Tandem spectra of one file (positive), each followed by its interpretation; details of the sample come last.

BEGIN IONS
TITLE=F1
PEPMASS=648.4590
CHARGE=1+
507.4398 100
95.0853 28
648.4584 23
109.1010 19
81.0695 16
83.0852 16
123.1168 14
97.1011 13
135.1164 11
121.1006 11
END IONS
[M+H]+ of PE 29:1, C34H66NO8P (rule-based lipid annotation). Observed at 19.6 min.
Assigned peaks: 648.4584: C34H67NO8P+ (precursor); 507.4398: C32H59O4+ (loss of C2H8NO4P); 123.1168: C9H15+; 109.1010: C8H13+; 97.1011: C7H13+; 95.0853: C7H11+; 83.0852: C6H11+; 81.0695: C6H9+

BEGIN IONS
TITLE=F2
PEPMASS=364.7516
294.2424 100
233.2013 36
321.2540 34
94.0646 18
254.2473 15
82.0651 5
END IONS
Unassigned. Observed at 19.7 min.

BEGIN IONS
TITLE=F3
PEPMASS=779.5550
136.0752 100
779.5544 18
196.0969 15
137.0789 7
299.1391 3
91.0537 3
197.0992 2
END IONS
Unknown. Observed at 19.9 min.

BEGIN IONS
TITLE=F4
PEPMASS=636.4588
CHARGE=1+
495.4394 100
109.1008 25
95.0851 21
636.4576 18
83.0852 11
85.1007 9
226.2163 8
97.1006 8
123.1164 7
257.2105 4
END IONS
Fragments are those of a phosphatidylethanolamine. Mass fits PE 28:0, C33H66NO8P, as [M+H]+. Observed at 20.0 min.
Assigned peaks: 636.4576: C33H67NO8P+ (precursor); 495.4394: C31H59O4+ (loss of C2H8NO4P); 226.2163: C14H28NO+; 123.1164: C9H15+; 109.1008: C8H13+; 97.1006: C7H13+; 95.0851: C7H11+; 85.1007: C6H13+; 83.0852: C6H11+

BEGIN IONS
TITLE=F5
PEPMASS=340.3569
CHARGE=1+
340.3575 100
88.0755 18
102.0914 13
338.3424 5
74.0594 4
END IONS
C22H46NO+; most likely C22H45NO as [M+H]+. No structure assigned. Estimated probability 0.96. Observed at 20.2 min.
Chance of each structure for C22H45NO [M+H]+: 0.41 Docosanamide, CCCCCCCCCCCCCCCCCCCCCC(N)=O; 0.59 none of these
Assigned peaks: 340.3575: C22H46NO+ (precursor); 102.0914: C5H12NO+; 88.0755: C4H10NO+; 74.0594: C3H8NO+

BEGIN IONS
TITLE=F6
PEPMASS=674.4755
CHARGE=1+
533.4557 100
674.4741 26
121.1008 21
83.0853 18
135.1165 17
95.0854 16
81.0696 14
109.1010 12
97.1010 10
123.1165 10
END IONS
phosphatidylethanolamine; PE 31:2; C36H68NO8P; [M+H]+. Only the total of carbons and double bonds is known. Observed at 20.3 min.
Assigned peaks: 674.4741: C36H69NO8P+ (precursor); 533.4557: C34H61O4+ (loss of C2H8NO4P); 123.1165: C9H15+; 109.1010: C8H13+; 97.1010: C7H13+; 95.0854: C7H11+; 83.0853: C6H11+; 81.0696: C6H9+

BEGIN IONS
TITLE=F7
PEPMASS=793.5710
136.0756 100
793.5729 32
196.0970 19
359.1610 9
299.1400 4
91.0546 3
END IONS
Unknown. Observed at 20.4 min.

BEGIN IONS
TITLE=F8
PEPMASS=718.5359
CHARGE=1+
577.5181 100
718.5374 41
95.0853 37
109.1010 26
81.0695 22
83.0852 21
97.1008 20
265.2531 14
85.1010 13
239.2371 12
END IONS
Lipid: PE 34:1 (C39H76NO8P, [M+H]+). Observed at 20.5 min.
Assigned peaks: 718.5374: C39H77NO8P+ (precursor); 577.5181: C37H69O4+ (loss of C2H8NO4P); 265.2531: C18H33O+; 239.2371: C16H31O+; 109.1010: C8H13+; 97.1008: C7H13+; 95.0853: C7H11+; 85.1010: C6H13+; 83.0852: C6H11+; 81.0695: C6H9+

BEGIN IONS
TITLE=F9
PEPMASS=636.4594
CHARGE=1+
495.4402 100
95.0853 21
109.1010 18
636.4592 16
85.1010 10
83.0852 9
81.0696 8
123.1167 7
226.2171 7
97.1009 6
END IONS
phosphatidylethanolamine; PE 28:0; C33H66NO8P; [M+H]+. Sum composition; the individual chains are not resolved. Observed at 20.5 min.
Assigned peaks: 636.4592: C33H67NO8P+ (precursor); 495.4402: C31H59O4+ (loss of C2H8NO4P); 226.2171: C14H28NO+; 123.1167: C9H15+; 109.1010: C8H13+; 97.1009: C7H13+; 95.0853: C7H11+; 85.1010: C6H13+; 83.0852: C6H11+; 81.0696: C6H9+

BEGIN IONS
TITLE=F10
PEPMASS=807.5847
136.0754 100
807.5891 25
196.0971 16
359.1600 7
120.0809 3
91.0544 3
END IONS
Unknown. Observed at 20.7 min.

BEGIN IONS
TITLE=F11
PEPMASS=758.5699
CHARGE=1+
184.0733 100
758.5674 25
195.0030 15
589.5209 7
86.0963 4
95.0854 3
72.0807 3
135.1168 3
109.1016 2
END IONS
[M+H]+ of PC 34:2, C42H80NO8P (rule-based lipid annotation). Observed at 21.0 min.
Assigned peaks: 758.5674: C42H81NO8P+ (precursor); 184.0733: C5H15NO4P+

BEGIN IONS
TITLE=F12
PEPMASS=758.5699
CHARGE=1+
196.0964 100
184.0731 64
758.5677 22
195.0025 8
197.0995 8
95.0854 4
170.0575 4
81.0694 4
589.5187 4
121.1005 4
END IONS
[M+H]+ of PC 34:2, C42H80NO8P (rule-based lipid annotation). Observed at 21.5 min.
Assigned peaks: 758.5677: C42H81NO8P+ (precursor); 589.5187: C38H69O4+ (loss of C4H12NO4P); 196.0964: C10H14NO3+; 184.0731: C5H15NO4P+; 170.0575: C4H13NO4P+; 95.0854: C7H11+; 81.0694: C6H9+

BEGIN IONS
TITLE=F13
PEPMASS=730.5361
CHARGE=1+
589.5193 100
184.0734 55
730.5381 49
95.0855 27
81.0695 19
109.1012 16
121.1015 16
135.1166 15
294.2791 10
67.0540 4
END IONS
The ion is C40H77NO8P+. Class: Glycerophospholipids. Estimated probability 0.99. Observed at 21.6 min.
Assigned peaks: 730.5381: C40H77NO8P+ (precursor); 589.5193: C38H69O4+ (loss of C2H8NO4P); 294.2791: C19H36NO+; 184.0734: C5H15NO4P+; 109.1012: C8H13+; 95.0855: C7H11+; 81.0695: C6H9+; 67.0540: C5H7+

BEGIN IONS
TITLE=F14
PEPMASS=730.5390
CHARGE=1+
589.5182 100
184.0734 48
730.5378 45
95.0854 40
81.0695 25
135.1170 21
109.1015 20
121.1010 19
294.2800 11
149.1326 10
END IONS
The ion is C40H77NO8P+. Estimated probability 1.00. Observed at 22.0 min.
Assigned peaks: 730.5378: C40H77NO8P+ (precursor); 589.5182: C38H69O4+ (loss of C2H8NO4P); 294.2800: C19H36NO+; 184.0734: C5H15NO4P+; 149.1326: C11H17+; 109.1015: C8H13+; 95.0854: C7H11+; 81.0695: C6H9+

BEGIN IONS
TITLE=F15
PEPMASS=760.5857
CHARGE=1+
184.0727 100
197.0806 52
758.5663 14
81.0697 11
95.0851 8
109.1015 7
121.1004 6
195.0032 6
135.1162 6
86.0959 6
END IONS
Lipid: PC 34:1 (C42H82NO8P, [M+H]+). Only the total of carbons and double bonds is known. Observed at 23.1 min.
Assigned peaks: 197.0806: C10H13O4+; 184.0727: C5H15NO4P+; 109.1015: C8H13+; 95.0851: C7H11+; 86.0959: C5H12N+; 81.0697: C6H9+

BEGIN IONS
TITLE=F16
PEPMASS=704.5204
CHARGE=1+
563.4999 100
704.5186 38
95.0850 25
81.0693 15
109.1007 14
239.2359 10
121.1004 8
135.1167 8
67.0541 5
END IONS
Lipid: PE 33:1 (C38H74NO8P, [M+H]+). Only the total of carbons and double bonds is known. Observed at 23.6 min.
Assigned peaks: 704.5186: C38H75NO8P+ (precursor); 563.4999: C36H67O4+ (loss of C2H8NO4P); 239.2359: C16H31O+; 109.1007: C8H13+; 95.0850: C7H11+; 81.0693: C6H9+; 67.0541: C5H7+

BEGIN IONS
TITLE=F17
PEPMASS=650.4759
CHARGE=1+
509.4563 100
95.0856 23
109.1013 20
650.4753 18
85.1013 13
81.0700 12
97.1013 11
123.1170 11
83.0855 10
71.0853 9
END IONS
[M+H]+ of PE 29:0, C34H68NO8P (rule-based lipid annotation). Sum composition; the individual chains are not resolved. Observed at 23.8 min.
Assigned peaks: 650.4753: C34H69NO8P+ (precursor); 509.4563: C32H61O4+ (loss of C2H8NO4P); 123.1170: C9H15+; 109.1013: C8H13+; 97.1013: C7H13+; 95.0856: C7H11+; 85.1013: C6H13+; 83.0855: C6H11+; 81.0700: C6H9+; 71.0853: C5H11+

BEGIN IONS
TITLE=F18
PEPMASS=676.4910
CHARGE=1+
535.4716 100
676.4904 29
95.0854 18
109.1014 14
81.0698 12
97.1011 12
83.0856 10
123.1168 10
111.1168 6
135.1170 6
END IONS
Lipid: PE 31:1 (C36H70NO8P, [M+H]+). Sum composition; the individual chains are not resolved. Observed at 23.8 min.
Assigned peaks: 676.4904: C36H71NO8P+ (precursor); 535.4716: C34H63O4+ (loss of C2H8NO4P); 123.1168: C9H15+; 111.1168: C8H15+; 109.1014: C8H13+; 97.1011: C7H13+; 95.0854: C7H11+; 83.0856: C6H11+; 81.0698: C6H9+

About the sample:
Organism: Alteromonas
MS platform: impact II
Medium: agar
Extract: Lyophilized
Strain: Cnat-3-28
Project: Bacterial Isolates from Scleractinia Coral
